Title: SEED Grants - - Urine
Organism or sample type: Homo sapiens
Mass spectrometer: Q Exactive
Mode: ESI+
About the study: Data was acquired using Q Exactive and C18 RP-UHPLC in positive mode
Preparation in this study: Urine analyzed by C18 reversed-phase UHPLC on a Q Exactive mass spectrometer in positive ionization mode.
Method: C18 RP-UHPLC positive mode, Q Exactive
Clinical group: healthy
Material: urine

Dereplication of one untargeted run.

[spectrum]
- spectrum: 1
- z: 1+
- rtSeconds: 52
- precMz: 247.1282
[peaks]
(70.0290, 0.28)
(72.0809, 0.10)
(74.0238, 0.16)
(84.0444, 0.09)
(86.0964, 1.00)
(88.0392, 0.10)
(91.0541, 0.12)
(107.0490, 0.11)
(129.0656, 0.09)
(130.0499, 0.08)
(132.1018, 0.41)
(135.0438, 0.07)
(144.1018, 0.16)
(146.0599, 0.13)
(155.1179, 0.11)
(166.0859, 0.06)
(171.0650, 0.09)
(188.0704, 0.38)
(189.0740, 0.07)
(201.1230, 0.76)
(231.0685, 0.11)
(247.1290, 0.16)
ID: Ion formula C10H19N2O5+; adduct and structure open. Confidence 1.00.

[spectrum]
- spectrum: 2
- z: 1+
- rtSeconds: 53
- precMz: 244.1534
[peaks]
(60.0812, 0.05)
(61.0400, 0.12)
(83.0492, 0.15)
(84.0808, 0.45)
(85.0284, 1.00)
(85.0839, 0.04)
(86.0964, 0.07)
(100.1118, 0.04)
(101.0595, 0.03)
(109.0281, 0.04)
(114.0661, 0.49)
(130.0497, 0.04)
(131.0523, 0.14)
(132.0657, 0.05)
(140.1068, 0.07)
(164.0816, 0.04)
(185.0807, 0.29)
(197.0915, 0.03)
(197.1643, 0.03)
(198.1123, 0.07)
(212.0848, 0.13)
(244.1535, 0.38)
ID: Lipid: CAR 5:1 (C12H21NO4, [M+H]+). Double-bond position and branching are not determined.

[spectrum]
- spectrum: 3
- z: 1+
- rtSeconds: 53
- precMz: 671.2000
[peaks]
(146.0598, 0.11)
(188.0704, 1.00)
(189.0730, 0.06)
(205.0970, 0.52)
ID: No annotation.

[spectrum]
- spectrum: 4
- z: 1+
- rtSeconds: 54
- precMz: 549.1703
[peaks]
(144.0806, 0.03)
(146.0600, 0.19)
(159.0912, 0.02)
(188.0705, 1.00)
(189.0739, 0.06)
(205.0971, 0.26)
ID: Unassigned.

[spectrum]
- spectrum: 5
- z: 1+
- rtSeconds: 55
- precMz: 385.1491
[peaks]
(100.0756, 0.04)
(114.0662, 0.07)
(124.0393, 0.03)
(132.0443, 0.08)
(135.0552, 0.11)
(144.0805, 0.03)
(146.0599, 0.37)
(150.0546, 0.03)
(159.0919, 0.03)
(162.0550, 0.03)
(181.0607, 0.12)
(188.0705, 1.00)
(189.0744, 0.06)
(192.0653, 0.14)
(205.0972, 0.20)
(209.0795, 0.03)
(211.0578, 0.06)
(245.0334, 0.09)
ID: Not annotated.

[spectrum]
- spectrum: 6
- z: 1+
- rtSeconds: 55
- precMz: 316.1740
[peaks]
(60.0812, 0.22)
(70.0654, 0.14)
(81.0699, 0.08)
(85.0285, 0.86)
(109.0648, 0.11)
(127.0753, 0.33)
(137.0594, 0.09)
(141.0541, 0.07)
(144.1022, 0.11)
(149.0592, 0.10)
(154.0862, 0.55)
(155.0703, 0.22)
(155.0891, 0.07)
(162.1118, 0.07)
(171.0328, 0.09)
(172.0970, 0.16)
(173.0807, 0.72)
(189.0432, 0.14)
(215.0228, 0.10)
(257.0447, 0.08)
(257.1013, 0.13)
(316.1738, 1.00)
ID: Fragments are those of a acylcarnitine. Mass fits CAR 8:2;O2, C15H25NO6, as [M+H]+. Only the carbons, unsaturation and extra oxygens of the chain are known.

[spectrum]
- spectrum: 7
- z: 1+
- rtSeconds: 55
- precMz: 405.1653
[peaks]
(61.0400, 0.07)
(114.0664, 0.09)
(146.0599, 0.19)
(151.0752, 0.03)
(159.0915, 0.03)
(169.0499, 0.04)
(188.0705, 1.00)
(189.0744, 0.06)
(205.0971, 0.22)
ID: Unassigned.

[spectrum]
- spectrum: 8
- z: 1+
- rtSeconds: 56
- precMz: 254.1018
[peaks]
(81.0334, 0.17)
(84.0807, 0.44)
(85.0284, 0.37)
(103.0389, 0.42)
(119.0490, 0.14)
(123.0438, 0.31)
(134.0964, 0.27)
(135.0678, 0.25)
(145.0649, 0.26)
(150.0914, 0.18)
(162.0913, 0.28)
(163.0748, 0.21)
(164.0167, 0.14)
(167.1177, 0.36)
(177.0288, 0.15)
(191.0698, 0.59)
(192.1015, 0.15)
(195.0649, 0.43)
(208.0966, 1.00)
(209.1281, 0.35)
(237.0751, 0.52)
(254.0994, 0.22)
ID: Ion formula C12H16NO5+; adduct and structure open. Confidence 1.00.

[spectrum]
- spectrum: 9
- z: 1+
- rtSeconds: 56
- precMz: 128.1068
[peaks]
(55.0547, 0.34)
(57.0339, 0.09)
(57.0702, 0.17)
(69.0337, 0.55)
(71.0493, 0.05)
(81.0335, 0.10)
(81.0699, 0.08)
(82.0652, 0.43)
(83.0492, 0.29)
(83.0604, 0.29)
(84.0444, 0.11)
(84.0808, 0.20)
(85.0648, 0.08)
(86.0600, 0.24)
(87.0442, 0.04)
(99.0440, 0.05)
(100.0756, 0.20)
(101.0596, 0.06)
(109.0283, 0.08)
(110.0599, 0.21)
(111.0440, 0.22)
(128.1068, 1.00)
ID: Ion formula C7H14NO+; adduct and structure open. Confidence 0.97.

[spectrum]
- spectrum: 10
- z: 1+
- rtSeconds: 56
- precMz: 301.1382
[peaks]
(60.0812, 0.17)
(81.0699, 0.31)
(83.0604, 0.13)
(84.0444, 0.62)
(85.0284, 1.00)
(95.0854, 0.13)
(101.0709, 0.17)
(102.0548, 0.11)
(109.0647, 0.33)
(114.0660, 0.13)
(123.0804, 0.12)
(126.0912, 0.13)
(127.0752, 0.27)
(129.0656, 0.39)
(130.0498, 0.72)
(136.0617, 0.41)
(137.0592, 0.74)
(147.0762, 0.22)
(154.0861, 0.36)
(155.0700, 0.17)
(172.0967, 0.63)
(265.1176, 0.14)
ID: C13H21N2O6+; most likely C13H20N2O6 as [M+H]+. No structure assigned. Confidence 0.94.

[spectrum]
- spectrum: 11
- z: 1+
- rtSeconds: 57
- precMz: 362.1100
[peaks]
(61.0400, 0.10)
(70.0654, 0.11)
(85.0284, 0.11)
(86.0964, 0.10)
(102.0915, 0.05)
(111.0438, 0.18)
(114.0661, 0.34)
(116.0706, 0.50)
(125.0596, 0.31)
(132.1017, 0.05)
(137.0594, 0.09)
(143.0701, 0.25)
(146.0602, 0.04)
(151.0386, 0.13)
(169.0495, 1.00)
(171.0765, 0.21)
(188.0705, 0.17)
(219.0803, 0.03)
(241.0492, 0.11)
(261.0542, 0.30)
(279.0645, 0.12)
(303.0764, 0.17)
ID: Ion formula C14H20NO10+; adduct and structure open. Confidence 0.99.

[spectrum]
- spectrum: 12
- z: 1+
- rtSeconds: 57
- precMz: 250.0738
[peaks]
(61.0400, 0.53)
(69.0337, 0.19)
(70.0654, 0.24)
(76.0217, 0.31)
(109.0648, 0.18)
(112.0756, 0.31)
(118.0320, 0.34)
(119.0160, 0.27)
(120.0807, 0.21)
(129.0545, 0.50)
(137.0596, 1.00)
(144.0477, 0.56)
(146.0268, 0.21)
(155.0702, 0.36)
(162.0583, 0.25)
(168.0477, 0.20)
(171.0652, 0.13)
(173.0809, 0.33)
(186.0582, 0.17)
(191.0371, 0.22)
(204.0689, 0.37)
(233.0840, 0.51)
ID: C9H16NO5S+; most likely C9H15NO5S as [M+H]+. No structure assigned. Confidence 0.98.
Possible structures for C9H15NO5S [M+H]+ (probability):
CC(=O)NC(CSCC(C)C(=O)O)C(=O)O 16%
3-[(2R)-2-acetamido-2-carboxyethyl]sulfanylbutanoic acid, CC(=O)NC(CSC(C)CC(=O)O)C(=O)O 10%
none of these 74%

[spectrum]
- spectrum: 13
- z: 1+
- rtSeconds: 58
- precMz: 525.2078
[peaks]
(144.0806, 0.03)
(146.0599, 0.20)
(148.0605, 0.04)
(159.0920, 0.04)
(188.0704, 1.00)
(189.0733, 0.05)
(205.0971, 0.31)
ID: No annotation.

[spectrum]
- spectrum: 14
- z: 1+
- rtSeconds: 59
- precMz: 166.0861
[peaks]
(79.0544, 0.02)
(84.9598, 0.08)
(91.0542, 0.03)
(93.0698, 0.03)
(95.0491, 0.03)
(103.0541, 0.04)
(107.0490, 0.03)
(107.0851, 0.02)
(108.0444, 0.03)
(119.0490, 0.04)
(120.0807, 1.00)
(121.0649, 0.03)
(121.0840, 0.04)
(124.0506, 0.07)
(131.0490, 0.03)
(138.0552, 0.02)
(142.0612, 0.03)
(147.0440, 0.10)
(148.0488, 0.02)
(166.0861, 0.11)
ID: Ion formula C9H12NO2+; adduct and structure open. Confidence 1.00.

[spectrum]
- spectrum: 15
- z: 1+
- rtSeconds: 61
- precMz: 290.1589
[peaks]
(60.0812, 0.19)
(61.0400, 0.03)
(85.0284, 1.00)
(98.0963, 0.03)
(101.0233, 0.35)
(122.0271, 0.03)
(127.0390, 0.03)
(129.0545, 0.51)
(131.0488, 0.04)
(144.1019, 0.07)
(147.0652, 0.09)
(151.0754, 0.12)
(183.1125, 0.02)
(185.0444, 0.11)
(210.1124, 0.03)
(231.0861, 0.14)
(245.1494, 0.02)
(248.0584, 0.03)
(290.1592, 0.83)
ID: Lipid: CAR 6:1;O2 (C13H23NO6, [M+H]+). The places of the oxygens and of any double bond are not determined.

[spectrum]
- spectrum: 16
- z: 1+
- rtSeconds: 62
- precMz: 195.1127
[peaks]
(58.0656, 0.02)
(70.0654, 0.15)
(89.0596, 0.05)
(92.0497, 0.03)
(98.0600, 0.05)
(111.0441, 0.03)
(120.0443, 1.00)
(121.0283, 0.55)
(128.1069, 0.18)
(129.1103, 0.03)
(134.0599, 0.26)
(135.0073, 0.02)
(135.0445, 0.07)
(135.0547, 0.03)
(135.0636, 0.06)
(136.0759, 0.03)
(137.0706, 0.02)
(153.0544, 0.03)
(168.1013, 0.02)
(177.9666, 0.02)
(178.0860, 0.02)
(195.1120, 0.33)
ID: Ion formula C10H15N2O2+; adduct and structure open. Confidence 1.00.

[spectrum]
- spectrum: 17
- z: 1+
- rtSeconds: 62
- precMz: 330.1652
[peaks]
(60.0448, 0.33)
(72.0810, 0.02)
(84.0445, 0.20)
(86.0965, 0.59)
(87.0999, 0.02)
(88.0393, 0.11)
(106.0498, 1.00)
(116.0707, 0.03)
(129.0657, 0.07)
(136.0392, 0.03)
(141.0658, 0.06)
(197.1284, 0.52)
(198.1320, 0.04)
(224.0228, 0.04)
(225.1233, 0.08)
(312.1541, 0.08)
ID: Ion formula C14H24N3O6+; adduct and structure open. Confidence 1.00.
Possible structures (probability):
Glu-Leu-Ser, CC(C)CC(NC(=O)C(N)CCC(=O)O)C(=O)NC(CO)C(=O)O as [M+H-H2O]+ 12%
CC(C)CC(NC(=O)C1CCC(=O)N1)C(=O)NC(CO)C(=O)O as [M+H]+ (in silico) 7%
Glu-Ile-Ser, CCC(C)C(NC(=O)C(N)CCC(=O)O)C(=O)NC(CO)C(=O)O as [M+H-H2O]+ 4%
none of these 77%

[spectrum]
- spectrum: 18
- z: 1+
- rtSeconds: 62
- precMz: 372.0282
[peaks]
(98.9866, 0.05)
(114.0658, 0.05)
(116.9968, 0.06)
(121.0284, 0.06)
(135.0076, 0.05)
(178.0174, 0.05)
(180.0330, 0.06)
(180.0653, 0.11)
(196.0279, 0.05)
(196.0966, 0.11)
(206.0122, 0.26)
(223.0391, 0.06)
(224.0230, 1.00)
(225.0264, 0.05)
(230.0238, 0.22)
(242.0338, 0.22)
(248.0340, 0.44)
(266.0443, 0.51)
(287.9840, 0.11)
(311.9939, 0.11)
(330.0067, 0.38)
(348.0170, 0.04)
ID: No confident match or formula.

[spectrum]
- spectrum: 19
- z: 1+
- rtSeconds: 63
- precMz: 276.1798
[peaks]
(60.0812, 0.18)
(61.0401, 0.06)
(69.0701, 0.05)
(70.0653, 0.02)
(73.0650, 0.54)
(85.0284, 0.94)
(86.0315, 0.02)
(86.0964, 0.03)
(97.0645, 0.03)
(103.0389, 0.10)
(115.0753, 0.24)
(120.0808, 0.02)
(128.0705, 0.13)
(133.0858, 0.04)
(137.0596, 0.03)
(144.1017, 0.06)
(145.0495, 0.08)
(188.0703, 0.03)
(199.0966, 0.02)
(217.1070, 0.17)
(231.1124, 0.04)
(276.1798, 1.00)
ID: acylcarnitine; CAR 6:0;O; C13H25NO5; [M+H]+.

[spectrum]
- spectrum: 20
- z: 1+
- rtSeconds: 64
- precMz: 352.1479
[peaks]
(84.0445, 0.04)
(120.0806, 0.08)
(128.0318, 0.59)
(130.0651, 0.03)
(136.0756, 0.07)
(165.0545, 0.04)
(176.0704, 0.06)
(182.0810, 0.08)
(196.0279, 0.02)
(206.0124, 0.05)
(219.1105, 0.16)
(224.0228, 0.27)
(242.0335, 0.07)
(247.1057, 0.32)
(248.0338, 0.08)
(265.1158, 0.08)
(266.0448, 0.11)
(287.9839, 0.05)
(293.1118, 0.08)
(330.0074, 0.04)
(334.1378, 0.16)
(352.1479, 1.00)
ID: C14H23N3NaO6+; most likely C14H23N3O6 as [M+Na]+. No structure assigned. Confidence 0.93.

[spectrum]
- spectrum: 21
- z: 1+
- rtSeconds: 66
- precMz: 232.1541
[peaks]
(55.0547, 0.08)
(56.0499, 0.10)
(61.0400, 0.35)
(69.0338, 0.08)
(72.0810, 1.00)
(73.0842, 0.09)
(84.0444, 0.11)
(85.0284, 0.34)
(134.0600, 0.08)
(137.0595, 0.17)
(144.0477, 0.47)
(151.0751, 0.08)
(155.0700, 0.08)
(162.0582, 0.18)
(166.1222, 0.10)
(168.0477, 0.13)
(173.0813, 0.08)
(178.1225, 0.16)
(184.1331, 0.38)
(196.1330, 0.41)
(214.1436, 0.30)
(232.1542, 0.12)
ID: Ion formula C11H22NO4+; adduct and structure open. Confidence 0.90.

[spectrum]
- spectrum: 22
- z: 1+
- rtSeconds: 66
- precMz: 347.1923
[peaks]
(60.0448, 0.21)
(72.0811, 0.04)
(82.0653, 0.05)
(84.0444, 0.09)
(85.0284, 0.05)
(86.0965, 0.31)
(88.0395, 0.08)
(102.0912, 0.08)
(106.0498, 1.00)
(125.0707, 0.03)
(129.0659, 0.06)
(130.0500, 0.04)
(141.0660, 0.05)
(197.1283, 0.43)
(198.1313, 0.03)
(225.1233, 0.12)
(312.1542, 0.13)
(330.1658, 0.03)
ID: C14H27N4O6+; most likely C14H23N3O6 as [M+NH4]+. No structure assigned. Confidence 0.99.
Possible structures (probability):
Gln-Ile-Ser, CCC(C)C(NC(=O)C(N)CCC(N)=O)C(=O)NC(CO)C(=O)O as [M+H]+ 5%
Gln-Leu-Ser, CC(C)CC(NC(=O)C(N)CCC(N)=O)C(=O)NC(CO)C(=O)O as [M+H]+ 5%
CC(C)CC(NC(=O)C1CCC(=O)N1)C(=O)NC(CO)C(=O)O as [M+NH4]+ (in silico) 4%
none of these 86%

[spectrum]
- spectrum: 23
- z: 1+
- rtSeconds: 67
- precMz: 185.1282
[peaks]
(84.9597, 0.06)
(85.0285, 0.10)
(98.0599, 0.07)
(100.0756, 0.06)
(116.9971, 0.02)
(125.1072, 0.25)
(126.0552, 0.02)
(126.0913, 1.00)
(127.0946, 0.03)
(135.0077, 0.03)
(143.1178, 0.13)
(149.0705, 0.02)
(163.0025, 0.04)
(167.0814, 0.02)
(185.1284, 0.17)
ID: Ion formula C9H17N2O2+; adduct and structure open. Confidence 1.00.

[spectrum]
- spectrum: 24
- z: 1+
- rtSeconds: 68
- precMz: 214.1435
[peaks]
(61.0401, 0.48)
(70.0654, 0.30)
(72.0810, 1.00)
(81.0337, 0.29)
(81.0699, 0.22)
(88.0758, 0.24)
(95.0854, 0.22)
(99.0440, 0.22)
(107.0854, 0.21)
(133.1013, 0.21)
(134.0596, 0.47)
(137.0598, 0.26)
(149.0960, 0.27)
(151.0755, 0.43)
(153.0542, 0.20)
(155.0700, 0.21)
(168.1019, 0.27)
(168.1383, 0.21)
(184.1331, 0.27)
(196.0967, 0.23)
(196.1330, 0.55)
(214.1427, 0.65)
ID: Ion formula C11H20NO3+; adduct and structure open. Confidence 0.95.

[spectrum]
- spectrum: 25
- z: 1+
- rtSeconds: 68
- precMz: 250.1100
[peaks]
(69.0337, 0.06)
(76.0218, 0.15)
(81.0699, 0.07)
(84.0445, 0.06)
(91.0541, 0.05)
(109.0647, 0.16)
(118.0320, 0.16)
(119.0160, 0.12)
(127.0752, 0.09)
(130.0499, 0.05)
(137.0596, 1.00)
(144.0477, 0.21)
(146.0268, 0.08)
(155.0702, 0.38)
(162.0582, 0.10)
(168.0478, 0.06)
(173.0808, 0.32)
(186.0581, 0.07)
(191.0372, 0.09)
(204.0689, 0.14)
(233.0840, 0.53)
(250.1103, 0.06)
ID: Best ion formula, uncertain: C10H20NO4S+. Confidence 0.81.
